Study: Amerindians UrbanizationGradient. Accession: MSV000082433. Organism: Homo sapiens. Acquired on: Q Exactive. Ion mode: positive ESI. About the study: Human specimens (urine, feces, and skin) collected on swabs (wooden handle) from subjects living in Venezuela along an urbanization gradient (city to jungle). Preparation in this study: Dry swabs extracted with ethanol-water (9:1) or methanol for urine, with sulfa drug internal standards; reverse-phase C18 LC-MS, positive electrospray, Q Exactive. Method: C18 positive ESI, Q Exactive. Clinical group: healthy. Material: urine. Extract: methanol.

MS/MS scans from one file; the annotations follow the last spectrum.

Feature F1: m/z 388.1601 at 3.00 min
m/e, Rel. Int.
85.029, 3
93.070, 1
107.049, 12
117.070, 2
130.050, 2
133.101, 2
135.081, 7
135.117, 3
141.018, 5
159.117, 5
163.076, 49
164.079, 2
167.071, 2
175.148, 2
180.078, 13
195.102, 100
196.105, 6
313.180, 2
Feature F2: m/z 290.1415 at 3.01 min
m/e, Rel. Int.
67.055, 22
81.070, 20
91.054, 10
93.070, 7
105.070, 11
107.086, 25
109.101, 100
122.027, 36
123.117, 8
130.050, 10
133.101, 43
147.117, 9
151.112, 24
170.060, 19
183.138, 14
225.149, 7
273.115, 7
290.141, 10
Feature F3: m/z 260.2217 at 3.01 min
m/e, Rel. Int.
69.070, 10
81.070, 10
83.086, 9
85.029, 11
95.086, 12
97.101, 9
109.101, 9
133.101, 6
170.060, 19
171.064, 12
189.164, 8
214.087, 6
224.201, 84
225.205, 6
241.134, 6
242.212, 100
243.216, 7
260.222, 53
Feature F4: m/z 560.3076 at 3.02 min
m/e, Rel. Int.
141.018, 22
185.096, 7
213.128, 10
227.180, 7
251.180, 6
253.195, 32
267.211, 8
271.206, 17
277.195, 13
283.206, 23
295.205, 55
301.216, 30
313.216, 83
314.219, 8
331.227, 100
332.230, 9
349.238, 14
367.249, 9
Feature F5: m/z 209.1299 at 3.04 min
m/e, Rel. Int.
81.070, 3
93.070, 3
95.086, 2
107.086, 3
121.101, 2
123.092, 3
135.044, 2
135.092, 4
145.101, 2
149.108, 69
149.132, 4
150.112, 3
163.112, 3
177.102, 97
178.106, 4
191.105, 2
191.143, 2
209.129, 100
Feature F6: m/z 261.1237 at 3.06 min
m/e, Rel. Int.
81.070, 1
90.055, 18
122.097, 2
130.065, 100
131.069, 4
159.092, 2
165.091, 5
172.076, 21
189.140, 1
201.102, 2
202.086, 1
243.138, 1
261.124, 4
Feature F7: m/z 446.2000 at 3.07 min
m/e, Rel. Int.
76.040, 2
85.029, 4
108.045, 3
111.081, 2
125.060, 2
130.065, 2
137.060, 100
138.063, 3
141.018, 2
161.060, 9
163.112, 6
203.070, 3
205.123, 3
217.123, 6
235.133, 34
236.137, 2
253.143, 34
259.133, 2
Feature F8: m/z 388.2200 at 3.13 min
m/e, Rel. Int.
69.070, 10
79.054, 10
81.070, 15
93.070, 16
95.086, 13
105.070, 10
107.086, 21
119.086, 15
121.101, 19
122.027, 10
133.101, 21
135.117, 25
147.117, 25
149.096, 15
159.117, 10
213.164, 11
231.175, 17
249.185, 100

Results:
F1 (388.1601): Likely formula C17H22O9 ([M+NH4]+, ion C17H26NO9+).
Possible structures for C17H22O9 [M+NH4]+ (probability): 13% CC=Cc1cc(OC)c(OC2OC(C(=O)O)C(O)C(O)C2O)c(OC)c1 (in silico) | 87% something else
Peak assignments: 107.049 = C7H7O+ | 135.081 = C9H11O+ | 141.018 = C6H5O4+ | 159.117 = C12H15+ | 163.076 = C10H11O2+ | 180.078 = C10H12O3+• | 195.102 = C11H15O3+ (loss of C6H11NO6)
F2 (290.1415): Likely formula C13H23NO4S ([M+H]+, ion C13H24NO4S+).
Peak assignments: 67.055 = C5H7+ | 81.070 = C6H9+ | 91.054 = C7H7+ (loss of C6H17NO4S) | 93.070 = C7H9+ (loss of C6H15NO4S) | 105.070 = C8H9+ (loss of C5H15NO4S) | 107.086 = C8H11+ (loss of C5H13NO4S) | 109.101 = C8H13+ (loss of C5H11NO4S) | 122.027 = C3H8NO2S+ (loss of C10H16O2) | 123.117 = C9H15+ (loss of C4H9NO4S) | 130.050 = C5H8NO3+ (loss of C8H16OS) | 133.101 = C10H13+ (loss of C3H11NO4S) | 147.117 = C11H15+ (loss of C2H9NO4S) | 151.112 = C10H15O+ (loss of C3H9NO3S) | 183.138 = C11H19O2+ (loss of C2H5NO2S) | 225.149 = C13H21O3+ (loss of H3NOS) | 273.115 = C13H21O4S+ (loss of NH3) | 290.141 = C13H24NO4S+ precursor
F3 (260.2217): Likely formula C14H29NO3 ([M+H]+, ion C14H30NO3+).
Peak assignments: 69.070 = C5H9+ (loss of C9H21NO3) | 81.070 = C6H9+ (loss of C8H21NO3) | 83.086 = C6H11+ (loss of C8H19NO3) | 85.029 = C4H5O2+ (loss of C10H25NO) | 95.086 = C7H11+ (loss of C7H19NO3) | 97.101 = C7H13+ (loss of C7H17NO3) | 109.101 = C8H13+ (loss of C6H17NO3) | 133.101 = C10H13+ (loss of C4H17NO3) | 189.164 = C14H21+ (loss of H9NO3) | 224.201 = C14H26NO+ (loss of 2 H2O) | 242.212 = C14H28NO2+ (loss of H2O) | 260.222 = C14H30NO3+ precursor
F4 (560.3076): Likely formula C27H42O11 ([M+NH4]+, ion C27H46NO11+).
Possible structures for C27H42O11 [M+NH4]+ (probability): 12% CC12CCC(OC3OC(C(=O)O)C(O)C(O)C3O)CC1CCC1C2C(O)CC2(C)C1CCC2(O)C(=O)CO | 9% Cortolone-3-glucuronide, CC12CC(OC3OC(C(=O)O)C(O)C(O)C3O)CCC1CCC1C2C(=O)CC2(C)C1CCC2(O)C(O)CO | 79% something else
Peak assignments: 141.018 = C6H5O4+ | 185.096 = C13H13O+ | 213.128 = C15H17O+ | 227.180 = C17H23+ | 251.180 = C19H23+ | 253.195 = C19H25+ | 267.211 = C20H27+ | 271.206 = C19H27O+ | 277.195 = C21H25+ | 283.206 = C20H27O+ | 295.205 = C21H27O+ | 301.216 = C20H29O2+ | 331.227 = C21H31O3+ | 349.238 = C21H33O4+ | 367.249 = C21H35O5+ (loss of C6H11NO6)
F5 (209.1299): The ion is C11H17N2O2+.
Peak assignments: 135.092 = C8H11N2+ (loss of C3H6O2) | 149.108 = C9H13N2+ (loss of C2H4O2) | 177.102 = C10H13N2O+ (loss of CH4O) | 209.129 = C11H17N2O2+ precursor
F6 (261.1237): Likely formula C14H16N2O3 ([M+H]+, ion C14H17N2O3+).
Peak assignments: 90.055 = C3H8NO2+ (loss of C11H9NO) | 130.065 = C9H8N+ (loss of C5H9NO3) | 165.091 = C10H13O2+ (loss of C4H4N2O) | 172.076 = C11H10NO+ (loss of C3H7NO2) | 261.124 = C14H17N2O3+ precursor
F7 (446.2000): Likely formula C20H28O10 ([M+NH4]+, ion C20H32NO10+).
Peak assignments: 85.029 = C4H5O2+ | 137.060 = C8H9O2+ | 161.060 = C10H9O2+ | 163.112 = C11H15O+ | 217.123 = C14H17O2+ | 235.133 = C14H19O3+ | 253.143 = C14H21O4+ (loss of C6H11NO6)
F8 (388.2200): Ion C22H28F2N3O+; neutral C22H27F2N3O, RDBE 10; structure open.
Peak assignments: 69.070 = C5H9+ | 81.070 = C6H9+ | 93.070 = C7H9+ | 95.086 = C7H11+ | 105.070 = C8H9+ | 107.086 = C8H11+ | 119.086 = C9H11+ | 121.101 = C9H13+ | 122.027 = C6H3FN2+• | 133.101 = C10H13+ | 135.117 = C10H15+ | 147.117 = C11H15+ | 149.096 = C10H13O+ | 231.175 = C16H23O+ (loss of C6H5F2N3) | 249.185 = C14H23N3O+•
